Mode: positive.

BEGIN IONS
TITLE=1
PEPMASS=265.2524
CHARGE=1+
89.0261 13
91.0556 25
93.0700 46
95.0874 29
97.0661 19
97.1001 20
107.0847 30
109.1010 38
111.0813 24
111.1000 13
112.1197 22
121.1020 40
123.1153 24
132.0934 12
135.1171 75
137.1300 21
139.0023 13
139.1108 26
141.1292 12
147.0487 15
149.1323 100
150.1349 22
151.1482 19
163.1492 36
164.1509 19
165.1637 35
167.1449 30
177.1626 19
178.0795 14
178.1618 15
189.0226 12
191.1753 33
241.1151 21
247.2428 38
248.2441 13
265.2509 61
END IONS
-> Best ion formula, uncertain: C18H33O+. Confidence 0.80. Eluted at 9.5 min.
Peaks:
265.2509: C18H33O+ precursor
247.2428: C18H31+ loss of H2O
177.1626: C13H21+ loss of C5H12O
165.1637: C12H21+ loss of C6H12O
163.1492: C12H19+ loss of C6H14O
151.1482: C11H19+ loss of C7H14O
149.1323: C11H17+ loss of C7H16O
139.1108: C9H15O+ loss of C9H18
135.1171: C10H15+ loss of C8H18O
121.1020: C9H13+ loss of C9H20O
111.0813: C7H11O+ loss of C11H22
109.1010: C8H13+ loss of C10H20O
107.0847: C8H11+ loss of C10H22O
97.1001: C7H13+ loss of C11H20O
97.0661: C6H9O+ loss of C12H24
93.0700: C7H9+ loss of C11H24O

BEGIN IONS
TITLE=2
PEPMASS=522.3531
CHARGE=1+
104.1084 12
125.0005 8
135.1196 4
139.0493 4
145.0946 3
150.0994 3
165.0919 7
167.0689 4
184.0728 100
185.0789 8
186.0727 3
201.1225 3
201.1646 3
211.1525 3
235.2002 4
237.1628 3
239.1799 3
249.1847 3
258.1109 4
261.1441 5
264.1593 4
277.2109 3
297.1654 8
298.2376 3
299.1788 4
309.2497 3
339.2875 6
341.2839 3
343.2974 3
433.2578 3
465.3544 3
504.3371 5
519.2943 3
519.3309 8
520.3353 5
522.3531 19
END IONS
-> [M+H]+ of LPC 18:1, C26H52NO7P (rule-based lipid annotation). The chain is known only by its carbons and double bonds. Eluted at 8.9 min.
Peaks:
522.3531: C26H53NO7P+ precursor
339.2875: C21H39O3+ loss of C5H14NO4P
264.1593: C15H22NO3+
184.0728: C5H15NO4P+
165.0919: C10H13O2+
125.0005: C2H6O4P+

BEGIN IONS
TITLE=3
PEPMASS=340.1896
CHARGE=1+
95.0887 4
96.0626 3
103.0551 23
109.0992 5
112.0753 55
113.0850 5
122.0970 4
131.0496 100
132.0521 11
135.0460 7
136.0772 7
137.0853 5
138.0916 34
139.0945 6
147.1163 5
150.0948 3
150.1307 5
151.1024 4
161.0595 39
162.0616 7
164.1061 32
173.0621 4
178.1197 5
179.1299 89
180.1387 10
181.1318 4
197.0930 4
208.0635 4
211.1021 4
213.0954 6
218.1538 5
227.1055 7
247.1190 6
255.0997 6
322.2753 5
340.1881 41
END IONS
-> The ion is C21H26NO3+. Confidence 0.99. Eluted at 8.7 min.
Peaks:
340.1881: C21H26NO3+ precursor
255.0997: C16H15O3+ loss of C5H11N
227.1055: C15H15O2+ loss of C6H11NO
218.1538: C14H20NO+ loss of C7H6O2
180.1387: C11H18NO+ loss of C10H8O2
179.1299: C11H17NO+•
164.1061: C10H14NO+ loss of C11H12O2
161.0595: C10H9O2+ loss of C11H17NO
147.1163: C11H15+ loss of C10H11NO3
138.0916: C8H12NO+
131.0496: C9H7O+
122.0970: C8H12N+
112.0753: C6H10NO+
103.0551: C8H7+

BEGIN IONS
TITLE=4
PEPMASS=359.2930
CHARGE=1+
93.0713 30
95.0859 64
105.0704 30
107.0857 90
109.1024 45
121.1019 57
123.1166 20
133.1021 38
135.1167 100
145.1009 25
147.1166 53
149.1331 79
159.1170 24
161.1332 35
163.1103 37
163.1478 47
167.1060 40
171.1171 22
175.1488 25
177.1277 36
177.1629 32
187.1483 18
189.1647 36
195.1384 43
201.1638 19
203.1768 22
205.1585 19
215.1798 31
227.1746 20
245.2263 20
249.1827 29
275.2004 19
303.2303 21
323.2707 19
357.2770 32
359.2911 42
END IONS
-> The ion is C24H39O2+. Confidence 1.00. Eluted at 8.9 min.
Peaks:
359.2911: C24H39O2+ precursor
303.2303: C20H31O2+ loss of C4H8
275.2004: C18H27O2+ loss of C6H12
245.2263: C18H29+ loss of C6H10O2
215.1798: C16H23+ loss of C8H16O2
205.1585: C14H21O+ loss of C10H18O
201.1638: C15H21+ loss of C9H18O2
195.1384: C12H19O2+ loss of C12H20
189.1647: C14H21+ loss of C10H18O2
187.1483: C14H19+ loss of C10H20O2
177.1629: C13H21+ loss of C11H18O2
177.1277: C12H17O+ loss of C12H22O
175.1488: C13H19+ loss of C11H20O2
171.1171: C13H15+ loss of C11H24O2
167.1060: C10H15O2+ loss of C14H24
163.1478: C12H19+ loss of C12H20O2
161.1332: C12H17+ loss of C12H22O2
159.1170: C12H15+
149.1331: C11H17+
147.1166: C11H15+
145.1009: C11H13+
135.1167: C10H15+
133.1021: C10H13+
123.1166: C9H15+
121.1019: C9H13+
109.1024: C8H13+
107.0857: C8H11+
105.0704: C8H9+
95.0859: C7H11+

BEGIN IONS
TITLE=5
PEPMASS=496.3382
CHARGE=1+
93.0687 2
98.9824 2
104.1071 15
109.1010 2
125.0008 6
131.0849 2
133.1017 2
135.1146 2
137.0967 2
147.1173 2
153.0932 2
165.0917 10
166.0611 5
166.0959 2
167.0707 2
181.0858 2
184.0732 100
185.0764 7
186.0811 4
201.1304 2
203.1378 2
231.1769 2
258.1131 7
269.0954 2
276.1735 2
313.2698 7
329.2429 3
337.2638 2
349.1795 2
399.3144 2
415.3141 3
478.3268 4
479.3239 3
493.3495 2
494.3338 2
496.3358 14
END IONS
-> Lipid: LPC 16:0 (C24H50NO7P, [M+H]+). Eluted at 8.6 min.
Peaks:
478.3268: C24H49NO6P+ loss of H2O
184.0732: C5H15NO4P+
165.0917: C10H13O2+
125.0008: C2H6O4P+
104.1071: C5H14NO+

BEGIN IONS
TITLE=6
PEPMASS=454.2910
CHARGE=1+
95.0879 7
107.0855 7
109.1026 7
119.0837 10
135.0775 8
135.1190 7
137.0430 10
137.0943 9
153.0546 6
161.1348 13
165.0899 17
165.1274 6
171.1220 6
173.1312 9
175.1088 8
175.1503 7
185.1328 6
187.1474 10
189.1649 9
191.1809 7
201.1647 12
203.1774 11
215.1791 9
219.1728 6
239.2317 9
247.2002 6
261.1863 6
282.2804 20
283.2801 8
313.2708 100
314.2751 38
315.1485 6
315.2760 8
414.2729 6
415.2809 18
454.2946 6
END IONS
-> [M+H]+ of LPE 16:0, C21H44NO7P (rule-based lipid annotation). Eluted at 8.6 min.
Peaks:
454.2946: C21H45NO7P+ precursor
415.2809: C19H44O7P+ loss of C2HN
282.2804: C18H36NO+ loss of C3H9O6P
219.1728: C15H23O+
215.1791: C16H23+
201.1647: C15H21+
191.1809: C14H23+
189.1649: C14H21+
187.1474: C14H19+
185.1328: C14H17+
165.1274: C11H17O+
165.0899: C10H13O2+
153.0546: C8H9O3+
107.0855: C8H11+

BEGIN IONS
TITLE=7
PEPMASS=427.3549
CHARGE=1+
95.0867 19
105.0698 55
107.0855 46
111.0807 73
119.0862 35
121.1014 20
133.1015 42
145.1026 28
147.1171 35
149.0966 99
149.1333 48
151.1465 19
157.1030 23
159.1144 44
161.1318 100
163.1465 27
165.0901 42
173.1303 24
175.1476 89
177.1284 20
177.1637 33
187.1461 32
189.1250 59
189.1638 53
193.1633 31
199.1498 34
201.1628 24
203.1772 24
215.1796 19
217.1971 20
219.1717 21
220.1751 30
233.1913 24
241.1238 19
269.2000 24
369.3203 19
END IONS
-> The ion is C29H47O2+. Confidence 1.00. Eluted at 8.6 min.
Peaks:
233.1913: C16H25O+ loss of C13H22O
215.1796: C16H23+
201.1628: C15H21+
189.1638: C14H21+
177.1637: C13H21+
177.1284: C12H17O+
175.1476: C13H19+
165.0901: C10H13O2+
161.1318: C12H17+
149.1333: C11H17+
149.0966: C10H13O+
147.1171: C11H15+
133.1015: C10H13+
121.1014: C9H13+
119.0862: C9H11+
111.0807: C7H11O+
107.0855: C8H11+
105.0698: C8H9+
95.0867: C7H11+

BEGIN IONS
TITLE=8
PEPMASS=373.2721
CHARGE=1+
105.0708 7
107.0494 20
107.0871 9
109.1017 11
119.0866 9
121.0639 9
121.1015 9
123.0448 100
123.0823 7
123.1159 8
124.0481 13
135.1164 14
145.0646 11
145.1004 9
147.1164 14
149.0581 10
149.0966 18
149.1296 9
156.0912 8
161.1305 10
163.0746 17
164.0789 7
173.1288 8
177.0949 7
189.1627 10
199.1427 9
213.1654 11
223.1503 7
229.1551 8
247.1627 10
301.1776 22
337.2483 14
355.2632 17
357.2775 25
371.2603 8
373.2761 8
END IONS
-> The ion is C24H37O3+. Confidence 0.90. Eluted at 8.7 min.
Peaks:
373.2761: C24H37O3+ precursor
355.2632: C24H35O2+ loss of H2O
213.1654: C16H21+ loss of C8H16O3
189.1627: C14H21+ loss of C10H16O3
163.0746: C10H11O2+
149.0966: C10H13O+
147.1164: C11H15+
145.1004: C11H13+
145.0646: C10H9O+
135.1164: C10H15+
123.1159: C9H15+
123.0448: C7H7O2+
121.1015: C9H13+
121.0639: C8H9O+
119.0866: C9H11+
109.1017: C8H13+
107.0494: C7H7O+
105.0708: C8H9+

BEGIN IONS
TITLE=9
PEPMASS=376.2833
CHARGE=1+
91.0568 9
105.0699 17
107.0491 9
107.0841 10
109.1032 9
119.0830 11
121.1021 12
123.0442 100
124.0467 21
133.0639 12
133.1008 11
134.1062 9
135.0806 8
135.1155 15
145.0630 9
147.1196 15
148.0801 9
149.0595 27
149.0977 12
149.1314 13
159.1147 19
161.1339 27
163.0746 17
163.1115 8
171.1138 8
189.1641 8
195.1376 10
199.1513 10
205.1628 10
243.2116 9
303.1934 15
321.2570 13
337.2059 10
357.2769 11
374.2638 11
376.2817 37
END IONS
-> The ion is C23H38NO3+. Confidence 0.93. Eluted at 9.0 min.
Peaks:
376.2817: C23H38NO3+ precursor
303.1934: C19H27O3+ loss of C4H11N
243.2116: C18H27+ loss of C5H11NO3
195.1376: C12H19O2+ loss of C11H19NO
189.1641: C14H21+ loss of C9H17NO3
163.1115: C11H15O+
163.0746: C10H11O2+
149.1314: C11H17+
149.0595: C9H9O2+
135.0806: C9H11O+
133.1008: C10H13+
133.0639: C9H9O+
123.0442: C7H7O2+
121.1021: C9H13+
107.0491: C7H7O+
105.0699: C8H9+

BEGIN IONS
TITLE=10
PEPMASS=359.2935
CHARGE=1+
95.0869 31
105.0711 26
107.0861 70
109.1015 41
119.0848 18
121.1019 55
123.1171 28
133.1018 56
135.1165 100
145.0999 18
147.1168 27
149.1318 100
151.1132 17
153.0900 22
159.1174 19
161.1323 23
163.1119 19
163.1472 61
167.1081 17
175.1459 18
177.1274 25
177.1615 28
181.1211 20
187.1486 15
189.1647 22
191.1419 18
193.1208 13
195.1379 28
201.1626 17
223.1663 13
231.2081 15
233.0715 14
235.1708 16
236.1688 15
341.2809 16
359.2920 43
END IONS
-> The ion is C24H39O2+. Likely class: Steroids and steroid derivatives. Confidence 1.00. Eluted at 9.4 min.
Peaks:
359.2920: C24H39O2+ precursor
235.1708: C15H23O2+ loss of C9H16
201.1626: C15H21+ loss of C9H18O2
195.1379: C12H19O2+ loss of C12H20
191.1419: C13H19O+ loss of C11H20O
189.1647: C14H21+ loss of C10H18O2
187.1486: C14H19+ loss of C10H20O2
181.1211: C11H17O2+ loss of C13H22
177.1274: C12H17O+ loss of C12H22O
167.1081: C10H15O2+ loss of C14H24
163.1472: C12H19+ loss of C12H20O2
163.1119: C11H15O+ loss of C13H24O
161.1323: C12H17+ loss of C12H22O2
159.1174: C12H15+
153.0900: C9H13O2+
149.1318: C11H17+
147.1168: C11H15+
135.1165: C10H15+
133.1018: C10H13+
123.1171: C9H15+
121.1019: C9H13+
119.0848: C9H11+
109.1015: C8H13+
107.0861: C8H11+
105.0711: C8H9+

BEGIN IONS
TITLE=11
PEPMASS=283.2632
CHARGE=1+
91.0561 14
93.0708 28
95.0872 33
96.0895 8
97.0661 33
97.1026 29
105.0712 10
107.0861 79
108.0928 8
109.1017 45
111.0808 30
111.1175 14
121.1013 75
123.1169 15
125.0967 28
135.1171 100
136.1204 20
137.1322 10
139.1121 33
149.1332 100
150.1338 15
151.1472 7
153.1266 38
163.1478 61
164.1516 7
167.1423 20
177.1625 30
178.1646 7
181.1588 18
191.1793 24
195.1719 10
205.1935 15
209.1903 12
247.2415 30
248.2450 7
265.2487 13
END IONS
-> The ion is C18H35O2+. Confidence 1.00. Eluted at 9.5 min.
Peaks:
247.2415: C18H31+ loss of 2 H2O
209.1903: C14H25O+ loss of C4H10O
181.1588: C12H21O+ loss of C6H14O
167.1423: C11H19O+ loss of C7H16O
153.1266: C10H17O+ loss of C8H18O
151.1472: C11H19+ loss of C7H16O2
149.1332: C11H17+ loss of C7H18O2
139.1121: C9H15O+ loss of C9H20O
137.1322: C10H17+ loss of C8H18O2
135.1171: C10H15+ loss of C8H20O2
125.0967: C8H13O+ loss of C10H22O
123.1169: C9H15+ loss of C9H20O2
121.1013: C9H13+ loss of C9H22O2
111.1175: C8H15+ loss of C10H20O2
111.0808: C7H11O+ loss of C11H24O
109.1017: C8H13+ loss of C10H22O2
107.0861: C8H11+ loss of C10H24O2
97.0661: C6H9O+ loss of C12H26O
93.0708: C7H9+ loss of C11H26O2

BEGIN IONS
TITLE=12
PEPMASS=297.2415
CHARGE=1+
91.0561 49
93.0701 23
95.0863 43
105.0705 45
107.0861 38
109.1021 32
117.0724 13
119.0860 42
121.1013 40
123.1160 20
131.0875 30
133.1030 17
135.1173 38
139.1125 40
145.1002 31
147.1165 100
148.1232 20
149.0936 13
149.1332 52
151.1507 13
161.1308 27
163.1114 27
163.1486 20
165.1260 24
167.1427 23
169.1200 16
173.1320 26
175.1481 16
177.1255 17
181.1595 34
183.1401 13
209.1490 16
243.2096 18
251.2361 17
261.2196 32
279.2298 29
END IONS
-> The ion is C18H33O3+. Confidence 1.00. Eluted at 9.4 min.
Peaks:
261.2196: C18H29O+ loss of 2 H2O
251.2361: C17H31O+ loss of CH2O2
243.2096: C18H27+ loss of 3 H2O
181.1595: C12H21O+ loss of C6H12O2
167.1427: C11H19O+ loss of C7H14O2
163.1486: C12H19+ loss of C6H14O3
163.1114: C11H15O+ loss of C7H18O2
149.1332: C11H17+ loss of C7H16O3
147.1165: C11H15+ loss of C7H18O3
145.1002: C11H13+ loss of C7H20O3
139.1125: C9H15O+ loss of C9H18O2
135.1173: C10H15+ loss of C8H18O3
123.1160: C9H15+ loss of C9H18O3
121.1013: C9H13+ loss of C9H20O3
119.0860: C9H11+ loss of C9H22O3
109.1021: C8H13+ loss of C10H20O3
107.0861: C8H11+ loss of C10H22O3
105.0705: C8H9+ loss of C10H24O3
95.0863: C7H11+
93.0701: C7H9+

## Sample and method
Organism: Homo sapiens
Instrument: maXis
Run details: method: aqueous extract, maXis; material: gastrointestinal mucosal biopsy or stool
Title: Human dataset
Accession: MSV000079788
